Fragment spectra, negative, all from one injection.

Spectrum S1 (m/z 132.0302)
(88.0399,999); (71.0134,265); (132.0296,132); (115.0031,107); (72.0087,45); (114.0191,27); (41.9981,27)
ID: Best structure, with high confidence: Aspartic acid, NC(CC(=O)O)C(=O)O (C4H7NO4, [M-H]-). Likely class: Carboxylic acids and derivatives. Confidence 0.97. Retention 9.0 min. Energy setting: 35.
Candidates for C4H7NO4 [M-H]-, with the chance of each: Aspartic acid, NC(CC(=O)O)C(=O)O, p=0.97; none of these, p=0.03
Peak formulas, by exact mass: 132.0296 C4H6NO4- precursor; 115.0031 C4H3O4-; 88.0399 C3H6NO2-; 72.0087 C2H2NO2-; 71.0134 C3H3O2-

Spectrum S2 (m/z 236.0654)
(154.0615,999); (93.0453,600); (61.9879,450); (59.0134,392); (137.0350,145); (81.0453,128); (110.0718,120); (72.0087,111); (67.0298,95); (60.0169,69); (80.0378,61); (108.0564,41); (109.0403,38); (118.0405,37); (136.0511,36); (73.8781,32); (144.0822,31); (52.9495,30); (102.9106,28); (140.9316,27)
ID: The ion is C8H11N3NaO4-. Likely class: Carboxylic acids and derivatives. Another ion of the same compound would help confirm this. Confidence 0.94. Retention 8.8 min. Energy setting: 35.
Peak formulas, by exact mass: 154.0615 C6H8N3O2-; 137.0350 C6H5N2O2-; 110.0718 C5H8N3-; 108.0564 C5H6N3-; 93.0453 C5H5N2-; 81.0453 C4H5N2-; 72.0087 C2H2NO2-; 67.0298 C3H3N2-; 59.0134 C2H3O2-

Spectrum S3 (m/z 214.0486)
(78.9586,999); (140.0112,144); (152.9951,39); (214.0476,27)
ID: The ion is C5H13NO6P-. Likely class: Glycerophospholipids. Confidence 1.00. Retention 8.7 min. Energy setting: 35.
Peak formulas, by exact mass: 214.0476 C5H13NO6P- precursor; 140.0112 C2H7NO4P-; 78.9586 O3P-

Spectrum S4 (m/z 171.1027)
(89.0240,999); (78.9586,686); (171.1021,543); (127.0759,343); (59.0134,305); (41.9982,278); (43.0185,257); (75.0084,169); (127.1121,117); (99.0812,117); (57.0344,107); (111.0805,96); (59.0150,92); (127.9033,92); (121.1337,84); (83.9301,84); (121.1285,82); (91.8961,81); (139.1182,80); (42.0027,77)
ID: Ion C9H15O3-, likely [M-H]- of C9H16O3; structure open. Confidence 0.93. Retention 8.9 min. Energy setting: 35.
Candidates for C9H16O3 [M-H]-, with the chance of each: 3-Hexenyl lactate, CCC=CCCOC(=O)C(C)O, p=0.38; none of these, p=0.62
Peak formulas, by exact mass: 171.1021 C9H15O3- precursor; 127.1121 C8H15O-; 127.0759 C7H11O2-; 111.0805 C7H11O-; 99.0812 C6H11O-; 89.0240 C3H5O3-; 75.0084 C2H3O3-; 59.0134 C2H3O2-; 57.0344 C3H5O-; 43.0185 C2H3O-

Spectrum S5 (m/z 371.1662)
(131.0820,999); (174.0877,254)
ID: The ion is C12H24N6NaO6-. Another ion of the same compound would help confirm this. Confidence 0.98. Retention 8.7 min. Energy setting: 35.
Peak formulas, by exact mass: 174.0877 C6H12N3O3-; 131.0820 C5H11N2O2-

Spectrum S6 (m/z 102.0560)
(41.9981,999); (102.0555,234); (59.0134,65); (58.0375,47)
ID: The ion is C4H8NO2-. Possibly formed in the source. Confidence 0.99. Retention 8.9 min. Energy setting: 35.
Peak formulas, by exact mass: 102.0555 C4H8NO2- precursor; 59.0134 C2H3O2-; 41.9981 CNO-

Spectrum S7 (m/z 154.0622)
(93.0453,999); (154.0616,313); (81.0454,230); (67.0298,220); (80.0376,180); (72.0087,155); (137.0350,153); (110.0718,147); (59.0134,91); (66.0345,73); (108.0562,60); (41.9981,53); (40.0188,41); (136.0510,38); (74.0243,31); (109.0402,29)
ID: Level 2: histidine | C6H9N3O2 | [M-H]- | NC(Cc1cnc[nH]1)C(=O)O. Compound class: Organic acids and derivatives > Carboxylic acids and derivatives. Retention 8.9 min. Energy setting: 35.
Peak formulas, by exact mass: 154.0616 C6H8N3O2- precursor; 137.0350 C6H5N2O2-; 136.0510 C6H6N3O-; 110.0718 C5H8N3-; 109.0402 C5H5N2O-; 108.0562 C5H6N3-; 93.0453 C5H5N2-; 81.0454 C4H5N2- (piece *Cc1cnc[nH]1); 80.0376 C4H4N2-•; 74.0243 C2H4NO2- glycinate; 72.0087 C2H2NO2-; 67.0298 C3H3N2-; 66.0345 C4H4N-

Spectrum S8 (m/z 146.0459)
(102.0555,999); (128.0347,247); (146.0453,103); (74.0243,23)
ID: The ion is C5H8NO4-. Likely class: Carboxylic acids and derivatives. Confidence 1.00. Retention 8.9 min. Energy setting: 35.
Peak formulas, by exact mass: 146.0453 C5H8NO4- precursor; 128.0347 C5H6NO3-; 102.0555 C4H8NO2-

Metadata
Source: Homo sapiens
Acquired on: Thermo Orbitrap Fusion Lumos Tribrid
Clinical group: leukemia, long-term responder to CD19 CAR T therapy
Material: bone marrow serum
Treatment: CD19 CAR T cell therapy
Time: day 28 after CAR T infusion
Method: HILIC negative
This injection: sample source: Bone marrow serum
Title: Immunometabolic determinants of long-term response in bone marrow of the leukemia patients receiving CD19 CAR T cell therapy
